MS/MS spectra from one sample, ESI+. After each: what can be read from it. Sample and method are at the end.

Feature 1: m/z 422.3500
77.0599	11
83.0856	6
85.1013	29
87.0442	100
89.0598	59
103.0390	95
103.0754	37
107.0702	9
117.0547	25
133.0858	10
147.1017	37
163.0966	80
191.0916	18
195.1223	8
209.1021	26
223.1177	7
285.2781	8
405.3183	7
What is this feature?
Likely formula C22H44O6 ([M+NH4]+, ion C22H48NO6+). Retention 11.2 min.
Annotated peaks: 77.0599 C3H9O2+; 83.0856 C6H11+; 85.1013 C6H13+; 87.0442 C4H7O2+; 103.0390 C4H7O3+; 103.0754 C5H11O2+; 107.0702 C4H11O3+; 117.0547 C5H9O3+; 147.1017 C7H15O3+; 163.0966 C7H15O4+; 191.0916 C8H15O5+; 195.1223 C8H19O5+; 209.1021 C8H17O6+; 223.1177 C9H19O6+; 285.2781 C18H37O2+
Possible structures for C22H44O6 [M+NH4]+ (probability): 2-[2-[2-(2-tetradecoxyethoxy)ethoxy]ethoxy]acetic acid, CCCCCCCCCCCCCCOCCOCCOCCOCC(=O)O, p=0.18; not listed, p=0.82

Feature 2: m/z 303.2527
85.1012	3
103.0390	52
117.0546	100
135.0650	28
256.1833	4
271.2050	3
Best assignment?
Likely formula C17H34O4 ([M+H]+, ion C17H35O4+). Retention 11.2 min.
Annotated peaks: 103.0390 C4H7O3+; 117.0546 C5H9O3+; 135.0650 C5H11O4+

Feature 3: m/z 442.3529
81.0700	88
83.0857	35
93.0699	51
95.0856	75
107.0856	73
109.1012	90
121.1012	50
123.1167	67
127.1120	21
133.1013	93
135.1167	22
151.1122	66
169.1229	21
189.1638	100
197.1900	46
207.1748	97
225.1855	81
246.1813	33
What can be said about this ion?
The ion is C25H48NO5+. Retention 11.3 min.
Annotated peaks: 81.0700 C6H9+; 83.0857 C6H11+; 93.0699 C7H9+; 95.0856 C7H11+; 107.0856 C8H11+; 109.1012 C8H13+; 121.1012 C9H13+; 123.1167 C9H15+; 127.1120 C8H15O+; 133.1013 C10H13+; 135.1167 C10H15+; 151.1122 C10H15O+; 169.1229 C10H17O2+; 189.1638 C14H21+; 197.1900 C13H25O+; 207.1748 C14H23O+; 225.1855 C14H25O2+

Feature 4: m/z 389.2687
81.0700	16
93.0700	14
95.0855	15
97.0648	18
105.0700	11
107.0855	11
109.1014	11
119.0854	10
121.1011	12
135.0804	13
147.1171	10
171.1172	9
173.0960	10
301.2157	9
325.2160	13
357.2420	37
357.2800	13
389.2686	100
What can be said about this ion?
The ion is C24H37O4+. Retention 11.3 min.
Annotated peaks: 81.0700 C6H9+; 93.0700 C7H9+; 95.0855 C7H11+; 97.0648 C6H9O+; 105.0700 C8H9+; 107.0855 C8H11+; 109.1014 C8H13+; 119.0854 C9H11+; 121.1011 C9H13+; 135.0804 C9H11O+; 147.1171 C11H15+; 171.1172 C13H15+; 173.0960 C12H13O+; 301.2157 C20H29O2+ (C4H8O2 lost); 325.2160 C22H29O2+ (C2H8O2 lost); 357.2420 C23H33O3+ (CH4O lost); 389.2686 C24H37O4+ precursor

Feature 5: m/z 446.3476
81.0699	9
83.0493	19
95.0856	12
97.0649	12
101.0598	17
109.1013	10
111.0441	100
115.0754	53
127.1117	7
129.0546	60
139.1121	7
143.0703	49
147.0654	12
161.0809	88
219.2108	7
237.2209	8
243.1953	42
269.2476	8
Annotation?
Likely formula C24H44O6 ([M+NH4]+, ion C24H48NO6+). Retention 11.3 min.
Annotated peaks: 81.0699 C6H9+; 83.0493 C5H7O+; 95.0856 C7H11+; 97.0649 C6H9O+; 101.0598 C5H9O2+; 109.1013 C8H13+; 111.0441 C6H7O2+; 115.0754 C6H11O2+; 127.1117 C8H15O+; 129.0546 C6H9O3+; 139.1121 C9H15O+; 143.0703 C7H11O3+; 147.0654 C6H11O4+; 161.0809 C7H13O4+; 219.2108 C16H27+; 237.2209 C16H29O+; 243.1953 C14H27O3+; 269.2476 C17H33O2+

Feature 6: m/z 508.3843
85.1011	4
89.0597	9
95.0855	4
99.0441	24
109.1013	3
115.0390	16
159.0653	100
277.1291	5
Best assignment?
Likely formula C26H50O8 ([M+NH4]+, ion C26H54NO8+). Retention 11.4 min.
Annotated peaks: 89.0597 C4H9O2+; 99.0441 C5H7O2+; 115.0390 C5H7O3+; 159.0653 C7H11O4+; 277.1291 C12H21O7+
Possible structures for C26H50O8 [M+NH4]+ (probability): CCCCCCCCCCCCCOCCOCCOCCOCCOC(=O)CCC(=O)OC (in silico), p=0.19; not listed, p=0.81

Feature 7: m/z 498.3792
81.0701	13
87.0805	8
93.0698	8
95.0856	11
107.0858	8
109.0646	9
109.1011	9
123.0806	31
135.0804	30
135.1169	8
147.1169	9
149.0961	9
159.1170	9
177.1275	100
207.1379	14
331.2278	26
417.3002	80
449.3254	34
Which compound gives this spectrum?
Likely formula C28H48O6 ([M+NH4]+, ion C28H52NO6+). Retention 11.4 min.
Annotated peaks: 81.0701 C6H9+; 87.0805 C5H11O+; 93.0698 C7H9+; 95.0856 C7H11+; 107.0858 C8H11+; 109.0646 C7H9O+; 109.1011 C8H13+; 123.0806 C8H11O+; 135.0804 C9H11O+; 135.1169 C10H15+; 147.1169 C11H15+; 149.0961 C10H13O+; 159.1170 C12H15+; 177.1275 C12H17O+; 207.1379 C13H19O2+; 417.3002 C26H41O4+ (C2H11NO2 lost); 449.3254 C27H45O5+ (CH7NO lost)

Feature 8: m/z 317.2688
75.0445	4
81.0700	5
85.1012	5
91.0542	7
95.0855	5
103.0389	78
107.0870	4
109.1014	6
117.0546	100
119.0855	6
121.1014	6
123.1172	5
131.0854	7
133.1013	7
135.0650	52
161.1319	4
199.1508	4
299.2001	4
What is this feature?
Likely formula C18H36O4 ([M+H]+, ion C18H37O4+). Retention 11.4 min.
Annotated peaks: 75.0445 C3H7O2+; 81.0700 C6H9+; 85.1012 C6H13+; 91.0542 C7H7+; 95.0855 C7H11+; 103.0389 C4H7O3+; 109.1014 C8H13+; 117.0546 C5H9O3+; 119.0855 C9H11+; 121.1014 C9H13+; 123.1172 C9H15+; 131.0854 C10H11+; 133.1013 C10H13+; 135.0650 C5H11O4+; 161.1319 C12H17+

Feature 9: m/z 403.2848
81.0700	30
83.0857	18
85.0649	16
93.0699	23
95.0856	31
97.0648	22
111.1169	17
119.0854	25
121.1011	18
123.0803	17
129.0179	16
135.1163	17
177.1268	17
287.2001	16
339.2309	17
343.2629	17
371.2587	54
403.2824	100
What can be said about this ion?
The ion is C25H39O4+. Retention 11.4 min.
Annotated peaks: 81.0700 C6H9+; 83.0857 C6H11+; 85.0649 C5H9O+; 93.0699 C7H9+; 95.0856 C7H11+; 97.0648 C6H9O+; 111.1169 C8H15+; 119.0854 C9H11+; 121.1011 C9H13+; 123.0803 C8H11O+; 129.0179 C5H5O4+; 135.1163 C10H15+; 177.1268 C12H17O+; 287.2001 C19H27O2+; 339.2309 C23H31O2+ (C2H8O2 lost); 343.2629 C23H35O2+ (C2H4O2 lost); 371.2587 C24H35O3+ (CH4O lost); 403.2824 C25H39O4+ precursor

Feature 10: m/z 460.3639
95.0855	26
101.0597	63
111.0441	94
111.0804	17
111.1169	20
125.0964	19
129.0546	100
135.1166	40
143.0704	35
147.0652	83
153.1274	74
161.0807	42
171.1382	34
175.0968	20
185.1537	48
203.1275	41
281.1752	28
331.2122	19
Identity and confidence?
Likely formula C25H46O6 ([M+NH4]+, ion C25H50NO6+). Retention 11.4 min.
Annotated peaks: 95.0855 C7H11+; 101.0597 C5H9O2+; 111.0441 C6H7O2+; 111.0804 C7H11O+; 111.1169 C8H15+; 125.0964 C8H13O+; 129.0546 C6H9O3+; 135.1166 C10H15+; 143.0704 C7H11O3+; 147.0652 C6H11O4+; 153.1274 C10H17O+; 161.0807 C7H13O4+; 171.1382 C10H19O2+; 175.0968 C8H15O4+; 185.1537 C11H21O2+; 203.1275 C10H19O4+; 331.2122 C17H31O6+

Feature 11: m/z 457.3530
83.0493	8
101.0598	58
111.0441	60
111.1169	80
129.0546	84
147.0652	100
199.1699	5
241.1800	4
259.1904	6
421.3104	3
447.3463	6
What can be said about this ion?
Likely formula C26H48O6 ([M+H]+, ion C26H49O6+). Retention 11.7 min.
Annotated peaks: 83.0493 C5H7O+; 101.0598 C5H9O2+; 111.0441 C6H7O2+; 111.1169 C8H15+; 129.0546 C6H9O3+; 147.0652 C6H11O4+; 199.1699 C12H23O2+; 259.1904 C14H27O4+

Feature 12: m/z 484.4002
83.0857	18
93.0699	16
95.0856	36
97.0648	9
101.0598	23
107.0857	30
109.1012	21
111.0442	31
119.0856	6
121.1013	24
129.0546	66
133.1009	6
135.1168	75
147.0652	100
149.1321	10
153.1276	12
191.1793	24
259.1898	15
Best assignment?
The ion is C28H54NO5+. Retention 11.7 min.
Annotated peaks: 83.0857 C6H11+; 93.0699 C7H9+; 95.0856 C7H11+; 97.0648 C6H9O+; 101.0598 C5H9O2+; 107.0857 C8H11+; 109.1012 C8H13+; 111.0442 C6H7O2+; 119.0856 C9H11+; 121.1013 C9H13+; 129.0546 C6H9O3+; 133.1009 C10H13+; 135.1168 C10H15+; 147.0652 C6H11O4+; 149.1321 C11H17+; 153.1276 C10H17O+; 191.1793 C14H23+; 259.1898 C14H27O4+

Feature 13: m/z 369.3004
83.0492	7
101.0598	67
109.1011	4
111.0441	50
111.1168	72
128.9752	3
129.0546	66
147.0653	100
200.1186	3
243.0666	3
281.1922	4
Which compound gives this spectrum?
Likely formula C22H40O4 ([M+H]+, ion C22H41O4+). Retention 11.7 min.
Annotated peaks: 83.0492 C5H7O+; 101.0598 C5H9O2+; 109.1011 C8H13+; 111.0441 C6H7O2+; 111.1168 C8H15+; 129.0546 C6H9O3+; 147.0653 C6H11O4+

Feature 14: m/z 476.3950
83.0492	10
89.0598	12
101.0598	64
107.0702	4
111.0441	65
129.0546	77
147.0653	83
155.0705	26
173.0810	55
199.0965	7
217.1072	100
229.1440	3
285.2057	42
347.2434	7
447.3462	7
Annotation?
Likely formula C26H50O6 ([M+NH4]+, ion C26H54NO6+). Retention 11.8 min.
Annotated peaks: 83.0492 C5H7O+; 101.0598 C5H9O2+; 111.0441 C6H7O2+; 129.0546 C6H9O3+; 147.0653 C6H11O4+; 155.0705 C8H11O3+; 173.0810 C8H13O4+; 199.0965 C10H15O4+; 217.1072 C10H17O5+; 347.2434 C18H35O6+

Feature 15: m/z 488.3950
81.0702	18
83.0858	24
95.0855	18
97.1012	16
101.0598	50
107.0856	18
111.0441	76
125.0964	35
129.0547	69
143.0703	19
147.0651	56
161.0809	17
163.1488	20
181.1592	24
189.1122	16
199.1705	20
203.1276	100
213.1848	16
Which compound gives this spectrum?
Likely formula C27H50O6 ([M+NH4]+, ion C27H54NO6+). Retention 11.8 min.
Annotated peaks: 81.0702 C6H9+; 83.0858 C6H11+; 95.0855 C7H11+; 97.1012 C7H13+; 101.0598 C5H9O2+; 107.0856 C8H11+; 111.0441 C6H7O2+; 125.0964 C8H13O+; 129.0547 C6H9O3+; 143.0703 C7H11O3+; 147.0651 C6H11O4+; 161.0809 C7H13O4+; 163.1488 C12H19+; 181.1592 C12H21O+; 189.1122 C9H17O4+; 203.1276 C10H19O4+; 213.1848 C13H25O2+

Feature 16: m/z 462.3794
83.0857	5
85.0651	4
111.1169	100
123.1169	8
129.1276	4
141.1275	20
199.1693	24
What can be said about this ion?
Ion formula probably C25H52NO6+. Retention 11.8 min.
Annotated peaks: 83.0857 C6H11+; 111.1169 C8H15+; 123.1169 C9H15+; 141.1275 C9H17O+; 199.1693 C12H23O2+

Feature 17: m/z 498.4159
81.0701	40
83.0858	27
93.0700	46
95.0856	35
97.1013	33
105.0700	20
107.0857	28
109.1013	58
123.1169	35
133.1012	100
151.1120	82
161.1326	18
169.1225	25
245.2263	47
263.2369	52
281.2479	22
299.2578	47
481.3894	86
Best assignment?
Likely formula C29H52O5 ([M+NH4]+, ion C29H56NO5+). Retention 11.9 min.
Annotated peaks: 81.0701 C6H9+; 83.0858 C6H11+; 93.0700 C7H9+; 95.0856 C7H11+; 97.1013 C7H13+; 105.0700 C8H9+; 107.0857 C8H11+; 109.1013 C8H13+; 123.1169 C9H15+; 133.1012 C10H13+; 151.1120 C10H15O+; 161.1326 C12H17+; 169.1225 C10H17O2+; 245.2263 C18H29+; 263.2369 C18H31O+; 281.2479 C18H33O2+; 299.2578 C18H35O3+; 481.3894 C29H53O5+ (NH3 lost)

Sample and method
Source given for the study: environmental samples
Instrument: Q Exactive
Setting: coral reef, Moorea
Material: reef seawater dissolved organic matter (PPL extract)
Extract: solid-phase extraction (PPL)
Data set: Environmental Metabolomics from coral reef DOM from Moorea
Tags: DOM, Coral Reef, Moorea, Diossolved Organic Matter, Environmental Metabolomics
